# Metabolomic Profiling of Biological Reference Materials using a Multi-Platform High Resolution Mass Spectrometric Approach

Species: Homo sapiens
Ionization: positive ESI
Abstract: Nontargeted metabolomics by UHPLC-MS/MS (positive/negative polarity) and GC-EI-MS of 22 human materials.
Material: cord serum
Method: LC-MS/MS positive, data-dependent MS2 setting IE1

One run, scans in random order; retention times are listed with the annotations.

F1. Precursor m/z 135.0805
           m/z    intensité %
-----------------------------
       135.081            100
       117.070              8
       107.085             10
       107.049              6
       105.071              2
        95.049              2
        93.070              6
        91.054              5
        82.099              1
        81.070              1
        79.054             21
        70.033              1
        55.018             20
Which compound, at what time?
Ion formula C9H11O+; adduct and structure open. It comes off at 10.7 min.
Annotated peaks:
  55.018 C3H3O+
  79.054 C6H7+
  81.070 C6H9+
  91.054 C7H7+
  93.070 C7H9+
  95.049 C6H7O+
  105.071 C8H9+
  107.049 C7H7O+
  107.085 C8H11+
  117.070 C9H9+
  135.081 C9H11O+ precursor

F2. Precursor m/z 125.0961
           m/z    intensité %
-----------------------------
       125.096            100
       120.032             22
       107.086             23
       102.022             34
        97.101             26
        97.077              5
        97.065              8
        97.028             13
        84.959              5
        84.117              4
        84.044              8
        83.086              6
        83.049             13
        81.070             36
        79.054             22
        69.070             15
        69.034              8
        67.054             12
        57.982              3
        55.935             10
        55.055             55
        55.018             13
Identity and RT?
Ion formula C8H13O+; adduct and structure open. It comes off at 10.3 min.
Annotated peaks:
  55.018 C3H3O+
  55.055 C4H7+
  67.054 C5H7+
  69.034 C4H5O+
  69.070 C5H9+
  79.054 C6H7+
  81.070 C6H9+
  83.049 C5H7O+
  83.086 C6H11+
  97.065 C6H9O+
  97.101 C7H13+
  107.086 C8H11+
  125.096 C8H13O+ precursor

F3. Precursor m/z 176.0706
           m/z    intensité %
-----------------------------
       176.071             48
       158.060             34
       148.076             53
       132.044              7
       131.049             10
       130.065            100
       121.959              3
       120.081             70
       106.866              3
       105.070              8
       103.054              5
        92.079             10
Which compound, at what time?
Ion formula C10H10NO2+; adduct and structure open. It comes off at 10.2 min.
Annotated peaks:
  103.054 C8H7+
  105.070 C8H9+
  120.081 C8H10N+
  130.065 C9H8N+
  131.049 C9H7O+
  132.044 C8H6NO+
  148.076 C9H10NO+
  158.060 C10H8NO+
  176.071 C10H10NO2+ precursor

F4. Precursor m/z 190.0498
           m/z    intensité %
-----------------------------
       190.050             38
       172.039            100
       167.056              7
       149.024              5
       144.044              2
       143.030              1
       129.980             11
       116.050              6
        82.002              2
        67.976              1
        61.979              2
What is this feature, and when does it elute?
Ion C10H8NO3+, likely [M+H]+ of C10H7NO3; structure open. It comes off at 10.1 min.
Annotated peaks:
  116.050 C8H6N+
  149.024 C8H5O3+
  172.039 C10H6NO2+
  190.050 C10H8NO3+ precursor

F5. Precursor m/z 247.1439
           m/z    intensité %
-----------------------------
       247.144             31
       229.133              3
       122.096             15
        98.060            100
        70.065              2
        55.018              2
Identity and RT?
Ion formula C14H19N2O2+; adduct and structure open. It comes off at 10.8 min.
Annotated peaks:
  98.060 C5H8NO+
  122.096 C8H12N+
  247.144 C14H19N2O2+ precursor

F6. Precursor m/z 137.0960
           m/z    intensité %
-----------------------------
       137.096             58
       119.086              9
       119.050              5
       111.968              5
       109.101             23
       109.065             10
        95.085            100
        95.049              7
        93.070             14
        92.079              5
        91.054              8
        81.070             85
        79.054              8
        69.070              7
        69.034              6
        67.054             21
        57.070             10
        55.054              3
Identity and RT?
Ion formula C9H13O+; adduct and structure open. It comes off at 11.1 min.
Ranked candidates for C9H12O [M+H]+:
  4-Ethyl-2-methylphenol, CCc1ccc(O)c(C)c1 5%
  2-Ethyl-6-methylphenol, CCc1cccc(C)c1O 4%
  Cc1ccc(C(C)O)cc1 4%
  2-Ethyl-4-methylphenol, CCc1cc(C)ccc1O 3%
  not listed 84%
Annotated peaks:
  57.070 C4H9+
  67.054 C5H7+
  69.034 C4H5O+
  69.070 C5H9+
  79.054 C6H7+
  81.070 C6H9+
  91.054 C7H7+
  93.070 C7H9+
  95.049 C6H7O+
  95.085 C7H11+
  109.065 C7H9O+
  109.101 C8H13+
  119.086 C9H11+
  137.096 C9H13O+ precursor

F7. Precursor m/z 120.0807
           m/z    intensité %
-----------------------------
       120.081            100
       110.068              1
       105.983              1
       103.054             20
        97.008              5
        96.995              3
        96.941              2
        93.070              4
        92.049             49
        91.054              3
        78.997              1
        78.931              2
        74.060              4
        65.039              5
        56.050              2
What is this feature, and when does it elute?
Ion formula C8H10N+; adduct and structure open. It comes off at 10.6 min.
Annotated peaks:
  65.039 C5H5+
  91.054 C7H7+
  92.049 C6H6N+
  93.070 C7H9+
  103.054 C8H7+
  120.081 C8H10N+ precursor

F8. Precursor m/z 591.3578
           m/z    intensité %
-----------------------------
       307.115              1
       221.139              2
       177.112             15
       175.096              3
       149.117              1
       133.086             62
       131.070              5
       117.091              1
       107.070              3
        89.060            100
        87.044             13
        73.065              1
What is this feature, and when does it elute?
C26H54O14, seen as [M+H]+. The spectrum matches HO-PEG13-OH, OCCOCCOCCOCCOCCOCCOCCOCCOCCOCCOCCOCCOCCO (MSI level 2). It comes off at 10.1 min.
Annotated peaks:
  87.044 C4H7O2+
  89.060 C4H9O2+ from *CCOCCO
  117.091 C6H13O2+
  131.070 C6H11O3+
  133.086 C6H13O3+ from *CCOCCOCCO
  175.096 C8H15O4+
  177.112 C8H17O4+ from *CCOCCOCCOCCO
  221.139 C10H21O5+ from *CCOCCOCCOCCOCCO

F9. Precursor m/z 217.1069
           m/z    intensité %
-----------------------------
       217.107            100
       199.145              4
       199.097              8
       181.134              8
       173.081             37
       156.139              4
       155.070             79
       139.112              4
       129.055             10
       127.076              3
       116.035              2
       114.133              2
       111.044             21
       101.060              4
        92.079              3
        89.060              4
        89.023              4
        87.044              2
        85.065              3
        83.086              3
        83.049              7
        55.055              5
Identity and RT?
Ion formula C10H17O5+; adduct and structure open. It comes off at 11.0 min.
Annotated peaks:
  55.055 C4H7+
  83.049 C5H7O+
  89.023 C3H5O3+
  89.060 C4H9O2+
  101.060 C5H9O2+
  111.044 C6H7O2+
  129.055 C6H9O3+
  139.112 C9H15O+
  155.070 C8H11O3+
  173.081 C8H13O4+
  199.097 C10H15O4+
  217.107 C10H17O5+ precursor

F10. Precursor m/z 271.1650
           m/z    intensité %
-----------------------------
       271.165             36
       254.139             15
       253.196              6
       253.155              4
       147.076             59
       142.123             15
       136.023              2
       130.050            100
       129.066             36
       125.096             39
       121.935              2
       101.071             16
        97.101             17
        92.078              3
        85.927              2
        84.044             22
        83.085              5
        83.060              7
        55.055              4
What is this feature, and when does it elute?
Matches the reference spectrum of FA 8:1 amide of glutamine: C13H22N2O4, ion [M+H]+. Compound class: N-acyl amide. It comes off at 11.1 min.
Annotated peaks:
  55.055 C4H7+
  83.060 C4H7N2+
  83.085 C6H11+
  84.044 C4H6NO+
  97.101 C7H13+
  101.071 C4H9N2O+
  125.096 C8H13O+
  129.066 C5H9N2O2+
  130.050 C5H8NO3+
  142.123 C8H16NO+
  147.076 C5H11N2O3+
  253.155 C13H21N2O3+
  254.139 C13H20NO4+
  271.165 C13H23N2O4+ precursor

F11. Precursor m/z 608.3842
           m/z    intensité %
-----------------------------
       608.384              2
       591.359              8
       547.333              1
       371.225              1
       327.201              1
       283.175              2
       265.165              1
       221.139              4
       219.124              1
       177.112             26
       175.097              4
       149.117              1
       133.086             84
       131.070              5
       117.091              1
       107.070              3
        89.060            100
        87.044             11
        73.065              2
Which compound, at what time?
C26H54O14, [M+NH4]+: HO-PEG13-OH or an isomer (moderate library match). OCCOCCOCCOCCOCCOCCOCCOCCOCCOCCOCCOCCOCCO. It comes off at 10.1 min.
Annotated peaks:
  73.065 C4H9O+
  87.044 C4H7O2+
  89.060 C4H9O2+
  117.091 C6H13O2+
  133.086 C6H13O3+
  177.112 C8H17O4+
  221.139 C10H21O5+
  265.165 C12H25O6+
  608.384 C26H58NO14+ precursor

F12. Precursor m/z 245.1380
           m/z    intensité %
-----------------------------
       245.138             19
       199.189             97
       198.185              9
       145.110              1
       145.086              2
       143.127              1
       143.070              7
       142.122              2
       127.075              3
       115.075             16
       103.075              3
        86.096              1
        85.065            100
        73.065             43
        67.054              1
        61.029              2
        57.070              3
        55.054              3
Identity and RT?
Ion formula C12H21O5+; adduct and structure open. It comes off at 11.1 min.
Annotated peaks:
  73.065 C4H9O+
  85.065 C5H9O+
  115.075 C6H11O2+
  143.070 C7H11O3+
  245.138 C12H21O5+ precursor

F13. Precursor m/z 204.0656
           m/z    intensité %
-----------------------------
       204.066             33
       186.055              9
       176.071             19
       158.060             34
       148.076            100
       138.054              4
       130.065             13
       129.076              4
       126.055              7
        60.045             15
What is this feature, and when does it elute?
Ion C11H10NO3+, likely [M+H]+ of C11H9NO3; structure open. It comes off at 10.7 min.
Ranked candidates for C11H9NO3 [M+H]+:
  Indole-3-pyrubate, O=C(O)C(=O)Cc1c[nH]c2ccccc12 18%
  not listed 82%
Annotated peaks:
  130.065 C9H8N+
  138.054 C7H8NO2+
  148.076 C9H10NO+
  158.060 C10H8NO+
  176.071 C10H10NO2+
  186.055 C11H8NO2+
  204.066 C11H10NO3+ precursor

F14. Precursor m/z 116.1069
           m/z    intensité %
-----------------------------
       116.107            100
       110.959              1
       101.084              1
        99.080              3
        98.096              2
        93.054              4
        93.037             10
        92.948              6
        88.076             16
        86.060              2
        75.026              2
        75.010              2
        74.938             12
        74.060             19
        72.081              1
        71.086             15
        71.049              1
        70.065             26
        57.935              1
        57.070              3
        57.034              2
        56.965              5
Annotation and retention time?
Ion formula C6H14NO+; adduct and structure open. Class: Fatty Acyls. It comes off at 10.4 min.
Annotated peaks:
  57.034 C3H5O+
  57.070 C4H9+
  70.065 C4H8N+
  71.086 C5H11+
  72.081 C4H10N+
  74.060 C3H8NO+
  86.060 C4H8NO+
  88.076 C4H10NO+
  98.096 C6H12N+
  99.080 C6H11O+
  116.107 C6H14NO+ precursor

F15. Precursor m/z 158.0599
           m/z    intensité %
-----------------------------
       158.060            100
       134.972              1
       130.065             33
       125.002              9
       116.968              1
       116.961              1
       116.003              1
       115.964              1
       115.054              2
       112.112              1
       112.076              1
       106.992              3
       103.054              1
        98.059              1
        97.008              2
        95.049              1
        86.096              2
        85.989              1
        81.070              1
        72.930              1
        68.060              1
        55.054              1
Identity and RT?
Ion formula C10H8NO+; adduct and structure open. It comes off at 11.1 min.
Ranked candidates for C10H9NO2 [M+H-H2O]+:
  Indole-3-acetic acid, O=C(O)Cc1c[nH]c2ccccc12 30%
  not listed 70%
Annotated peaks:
  115.054 C9H7+
  130.065 C9H8N+
  158.060 C10H8NO+ precursor

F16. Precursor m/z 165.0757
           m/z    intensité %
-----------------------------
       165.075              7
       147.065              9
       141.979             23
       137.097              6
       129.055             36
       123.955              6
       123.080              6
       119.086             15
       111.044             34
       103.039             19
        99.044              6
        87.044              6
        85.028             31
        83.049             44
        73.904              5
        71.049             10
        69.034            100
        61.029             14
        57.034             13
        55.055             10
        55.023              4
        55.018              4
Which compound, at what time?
Ion formula C6H13O5+; adduct and structure open. It comes off at 10.1 min.
Ranked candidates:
  Mannitol, OCC(O)C(O)C(O)C(O)CO as [M+H-H2O]+ 30%
  1,5-anhydro-glucitol, OCC1OCC(O)C(O)C1O as [M+H]+ 8%
  2-(hydroxymethyl)pentane-1,2,3,4,5-pentol, OCC(O)C(O)C(O)(CO)CO as [M+H-H2O]+ 4%
  OCC(O)C(O)C(O)CC(O)O as [M+H-H2O]+ (in silico) 3%
  not listed 55%
Annotated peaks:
  55.018 C3H3O+
  55.055 C4H7+
  57.034 C3H5O+
  61.029 C2H5O2+
  69.034 C4H5O+
  71.049 C4H7O+
  83.049 C5H7O+
  85.028 C4H5O2+
  87.044 C4H7O2+
  99.044 C5H7O2+
  103.039 C4H7O3+
  111.044 C6H7O2+
  129.055 C6H9O3+
  147.065 C6H11O4+
  165.075 C6H13O5+ precursor

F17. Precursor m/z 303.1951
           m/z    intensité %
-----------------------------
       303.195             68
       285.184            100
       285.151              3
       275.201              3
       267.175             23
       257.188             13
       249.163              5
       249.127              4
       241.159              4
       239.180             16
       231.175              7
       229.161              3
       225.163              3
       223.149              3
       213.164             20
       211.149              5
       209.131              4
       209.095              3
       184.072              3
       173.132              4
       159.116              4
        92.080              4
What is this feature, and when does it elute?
Ion formula C19H27O3+; adduct and structure open. It comes off at 10.6 min.
Ranked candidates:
  CC12CCC3C(CCC4=CCCCC43C=O)C1CC(O)C2=O as [M+H]+ 8%
  CC12CCC3C(CC=C4CC(O)CCC43C)C1CC(=O)C2=O as [M+H]+ 7%
  CC12CCC(O)CC1=CCC1C2CCC2(C)C(=O)C3OC3C12 as [M+H]+ 6%
  CC12CCC3C(C(O)C=C4CC(O)CCC43C)C1CC(O)C2=O as [M+H-H2O]+ 4%
  CC12CCC3C(CCC4CC(=O)C(=O)CC43C)C1CCC2=O as [M+H]+ 4%
  not listed 71%
Annotated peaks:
  159.116 C12H15+
  173.132 C13H17+
  211.149 C16H19+
  213.164 C16H21+
  231.175 C16H23O+
  239.180 C18H23+
  249.163 C19H21+
  267.175 C19H23O+
  285.184 C19H25O2+
  303.195 C19H27O3+ precursor

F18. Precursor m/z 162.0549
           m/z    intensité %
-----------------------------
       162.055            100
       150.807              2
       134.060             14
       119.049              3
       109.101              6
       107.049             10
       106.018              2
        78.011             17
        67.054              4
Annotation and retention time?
Ion formula probably C9H8NO2+. It comes off at 11.0 min.
Annotated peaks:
  107.049 C7H7O+
  119.049 C8H7O+
  134.060 C8H8NO+
  162.055 C9H8NO2+ precursor

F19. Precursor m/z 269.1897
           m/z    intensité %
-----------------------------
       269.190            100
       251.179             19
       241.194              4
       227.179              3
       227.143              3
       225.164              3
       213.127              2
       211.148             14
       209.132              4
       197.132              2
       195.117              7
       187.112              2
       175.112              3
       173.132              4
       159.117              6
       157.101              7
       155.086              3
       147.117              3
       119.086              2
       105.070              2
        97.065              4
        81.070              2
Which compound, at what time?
Ion formula C19H25O+; adduct and structure open. It comes off at 11.0 min.
Annotated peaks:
  81.070 C6H9+
  97.065 C6H9O+
  105.070 C8H9+
  119.086 C9H11+
  147.117 C11H15+
  155.086 C12H11+
  157.101 C12H13+
  159.117 C12H15+
  173.132 C13H17+
  175.112 C12H15O+
  187.112 C13H15O+
  195.117 C15H15+
  197.132 C15H17+
  209.132 C16H17+
  211.148 C16H19+
  213.127 C15H17O+
  225.164 C17H21+
  227.143 C16H19O+
  227.179 C17H23+
  241.194 C18H25+
  251.179 C19H23+
  269.190 C19H25O+ precursor

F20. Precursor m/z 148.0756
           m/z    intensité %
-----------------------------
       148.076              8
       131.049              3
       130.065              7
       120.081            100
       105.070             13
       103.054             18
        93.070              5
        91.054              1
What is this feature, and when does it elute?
Ion formula C9H10NO+; adduct and structure open. It comes off at 10.2 min.
Annotated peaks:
  93.070 C7H9+
  103.054 C8H7+
  105.070 C8H9+
  120.081 C8H10N+
  130.065 C9H8N+
  148.076 C9H10NO+ precursor

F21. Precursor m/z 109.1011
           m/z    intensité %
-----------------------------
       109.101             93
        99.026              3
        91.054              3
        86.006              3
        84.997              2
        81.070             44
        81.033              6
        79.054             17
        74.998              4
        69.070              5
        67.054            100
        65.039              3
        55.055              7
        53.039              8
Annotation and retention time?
Ion formula C8H13+; adduct and structure open. It comes off at 10.3 min.
Annotated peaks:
  53.039 C4H5+
  55.055 C4H7+
  67.054 C5H7+
  69.070 C5H9+
  79.054 C6H7+
  81.070 C6H9+
  109.101 C8H13+ precursor
